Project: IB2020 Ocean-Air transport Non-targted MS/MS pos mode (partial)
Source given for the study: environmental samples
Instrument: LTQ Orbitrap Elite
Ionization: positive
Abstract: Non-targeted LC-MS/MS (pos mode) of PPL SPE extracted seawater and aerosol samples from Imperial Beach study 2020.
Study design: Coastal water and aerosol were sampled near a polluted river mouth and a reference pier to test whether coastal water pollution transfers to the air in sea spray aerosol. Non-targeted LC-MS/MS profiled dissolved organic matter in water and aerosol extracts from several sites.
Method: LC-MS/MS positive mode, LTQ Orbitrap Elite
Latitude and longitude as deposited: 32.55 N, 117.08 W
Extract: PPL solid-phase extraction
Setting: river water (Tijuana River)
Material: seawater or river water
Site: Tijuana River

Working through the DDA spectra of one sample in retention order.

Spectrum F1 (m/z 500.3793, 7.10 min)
59.049   66 C3H7O+ | 70.925   3 | 86.940   2 | 99.080   5 C6H11O+ | 101.095   3 | 115.075   6 C6H11O2+ | 117.090   100 C6H13O2+ | 135.103   3 | 153.964   3 | 175.132   27 C9H19O3+ | 176.999   2 | 194.117   23 C11H16NO2+ | 233.174   7 C12H25O4+ | 267.700   3 | 283.014   3 | 317.184   7 | 357.085   3 | 375.190   11 | 395.453   3 | 419.408   3 | 450.844   3
Which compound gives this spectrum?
Composition C24H54NO9+; not identified further. Class: Organooxygen compounds.

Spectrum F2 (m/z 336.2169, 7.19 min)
60.080   4 C3H10N+ | 83.085   3 C6H11+ | 85.028   77 C4H5O2+ | 86.031   4 | 91.054   3 | 105.069   4 C8H9+ | 119.085   3 C9H11+ | 121.101   3 | 133.064   2 | 133.101   7 C10H13+ | 144.101   6 C7H14NO2+ | 147.116   45 C11H15+ | 148.120   6 | 157.049   17 C7H9O4+ | 157.100   2 | 175.111   16 C12H15O+ | 176.115   3 | 193.121   6 C12H17O2+ | 195.064   4 C10H11O4+ | 277.142   42 C16H21O4+ loss of C3H9N | 278.146   9 | 336.215   100 C19H30NO4+ (precursor)
What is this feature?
Composition C19H30NO4+; not identified further. Class: Fatty Acyls.

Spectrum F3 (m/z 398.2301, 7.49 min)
85.991   3 | 88.075   4 C4H10NO+ | 93.069   3 C7H9+ | 118.003   2 | 144.101   3 C7H14NO2+ | 173.131   4 C13H17+ | 181.223   3 | 191.142   8 C13H19O+ | 219.138   4 C14H19O2+ | 257.209   12 C15H29O3+ | 262.251   4 | 268.263   6 | 280.261   10 | 306.024   3 | 321.166   5 | 362.261   2 | 370.238   4 | 380.184   9 | 380.222   4 | 383.996   8 | 388.864   3 | 398.228   100 C17H37NO7P+ (precursor)
Identity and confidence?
LPE 12:0, C17H36NO7P, [M+H]+; lysophosphatidylethanolamine by its class-specific fragments.

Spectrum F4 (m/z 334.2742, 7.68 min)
91.054   7 C7H7+ | 92.057   1 | 97.101   1 | 223.060   1 | 242.211   13 C14H28NO2+ loss of C7H8 | 243.214   2 | 334.273   100 C21H36NO2+ (precursor)
What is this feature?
Ion C21H36NO2+, likely [M]+ of C21H36NO2; structure open.
Structure candidates for C21H36NO2 [M]+, most likely first: C[N+](C)(CCCCCCCCCCCC(=O)O)Cc1ccccc1 (in silico) (15%); benzyl-(2-decoxy-2-oxoethyl)-dimethylazanium, CCCCCCCCCCOC(=O)C[N+](C)(C)Cc1ccccc1 (5%); not listed (80%)

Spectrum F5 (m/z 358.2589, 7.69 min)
60.080   3 C3H10N+ | 67.054   1 | 81.069   15 C6H9+ | 82.073   1 | 83.085   1 | 85.028   6 C4H5O2+ | 95.085   14 C7H11+ | 96.088   1 | 137.132   43 C10H17+ | 138.135   6 | 144.101   4 C7H14NO2+ | 145.049   5 C6H9O4+ | 155.143   36 C10H19O+ | 156.146   5 | 161.132   1 | 179.142   1 | 197.153   1 | 215.163   1 | 281.174   1 | 299.185   9 C16H27O5+ loss of C3H9N | 300.188   2 | 358.258   100 C19H36NO5+ (precursor)
Identity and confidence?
Composition C19H36NO5+; not identified further.

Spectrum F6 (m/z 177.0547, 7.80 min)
95.085   1 | 107.085   2 | 121.064   1 | 121.100   4 | 131.085   1 | 135.080   1 | 135.116   2 | 145.028   3 | 149.023   100 C8H5O3+ loss of C2H4 | 149.095   2 | 149.132   1 | 159.080   1 | 159.116   2 | 167.033   2 | 177.054   13 C10H9O3+ (precursor)
What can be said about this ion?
Composition C10H9O3+; not identified further.
Structure candidates for C10H10O4 [M+H-H2O]+, most likely first: Monoethyl phthalate, CCOC(=O)c1ccccc1C(=O)O (19%); not listed (81%)

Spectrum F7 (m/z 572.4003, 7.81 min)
59.049   19 C3H7O+ | 85.064   1 | 103.075   12 C5H11O2+ | 117.090   8 C6H13O2+ | 131.070   100 C6H11O3+ | 133.085   1 | 149.080   1 | 158.117   4 C8H16NO2+ | 175.132   3 | 189.111   2
Best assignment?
Ion C27H58NO11+, likely [M+NH4]+ of C27H54O11; structure open.
Structure candidates for C27H54O11 [M+NH4]+, most likely first: CC(O)COC(C)COC(C)COC(C)COC(C)COC(C)COC(C)COC(C)COC(C)C(=O)O (in silico) (10%); CC(O)COC(C)COC(C)COC(C)C(=O)OC(C)COC(C)COC(C)COC(C)COC(C)CO (8%); CC(O)COC(C)COC(C)COC(C)COC(C)COC(C)COC(C)COC(C)COCCC(=O)O (7%); not listed (75%)

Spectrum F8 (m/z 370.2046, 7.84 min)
73.008   3 | 81.070   4 C6H9+ | 95.085   5 C7H11+ | 109.101   3 | 116.070   21 C5H10NO2+ | 132.010   30 C4H6NO2S+ | 146.026   5 C5H8NO2S+ | 163.148   3 | 189.163   11 C14H21+ | 192.032   14 C6H10NO4S+ | 206.190   5 C14H24N+ | 221.137   5 | 264.177   12 C16H26NS+ | 306.188   6 C18H28NOS+ loss of CH2O2 + H2O | 310.182   88 C17H28NO2S+ loss of C2H4O2 | 324.198   55 C18H30NO2S+ loss of CH2O2 | 359.997   16 | 370.203   100 C19H32NO4S+ (precursor)
What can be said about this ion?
Ion C19H32NO4S+, likely [M+H]+ of C19H31NO4S; structure open. Class: Carboxylic acids and derivatives.

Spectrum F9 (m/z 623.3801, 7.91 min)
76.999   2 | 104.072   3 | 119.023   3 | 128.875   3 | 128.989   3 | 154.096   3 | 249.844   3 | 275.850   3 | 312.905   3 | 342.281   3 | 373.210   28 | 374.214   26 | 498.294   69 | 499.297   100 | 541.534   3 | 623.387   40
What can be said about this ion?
No confident match or formula.

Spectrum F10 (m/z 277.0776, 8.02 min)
93.069   1 | 95.085   1 | 107.085   1 | 121.101   2 | 125.015   1 | 135.116   3 | 149.132   2 | 163.148   1 | 165.069   55 C13H9+ | 166.073   6 | 193.049   2 | 199.031   6 C13H8Cl+ loss of C6H6 | 211.060   3 | 221.153   1 | 241.101   11 C19H13+ loss of HCl | 242.108   15 C19H14+• | 243.112   2 | 249.046   1 | 259.131   1 | 259.169   1 | 259.205   2 | 277.077   100 C19H14Cl+ (precursor)
What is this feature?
Composition C19H14Cl+; not identified further. Class: Triphenyl compounds.

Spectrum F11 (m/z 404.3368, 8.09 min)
70.065   3 | 88.075   57 C4H10NO+ | 106.086   100 C4H12NO2+ | 109.101   2 | 201.047   5 | 202.049   6 | 306.150   5 | 307.262   3 | 325.273   20 C20H37O3+ loss of C2H9NO2 | 343.284   7 C20H39O4+ loss of C2H7NO | 346.061   2 | 361.086   4 | 368.315   37 C22H42NO3+ loss of 2 H2O | 372.078   2 | 374.058   5 | 376.109   3 | 386.094   2 | 386.231   2 | 386.325   44 C22H44NO4+ loss of H2O | 388.075   3 | 389.081   9 | 404.334   28 C22H46NO5+ (precursor)
What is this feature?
Ion C22H46NO5+, likely [M+H]+ of C22H45NO5; structure open. Class: Fatty Acyls.
Structure candidates for C22H45NO5 [M+H]+, most likely first: CCCCCCCCC(O)C(O)CCCCCCCC(=O)N(CCO)CCO (in silico) (15%); not listed (85%)

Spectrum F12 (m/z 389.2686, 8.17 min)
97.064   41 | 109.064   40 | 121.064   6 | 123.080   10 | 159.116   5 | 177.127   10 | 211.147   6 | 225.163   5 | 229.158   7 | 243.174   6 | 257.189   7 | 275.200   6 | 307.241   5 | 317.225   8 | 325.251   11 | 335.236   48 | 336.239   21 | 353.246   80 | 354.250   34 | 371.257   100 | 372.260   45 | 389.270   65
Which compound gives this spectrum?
Unknown.
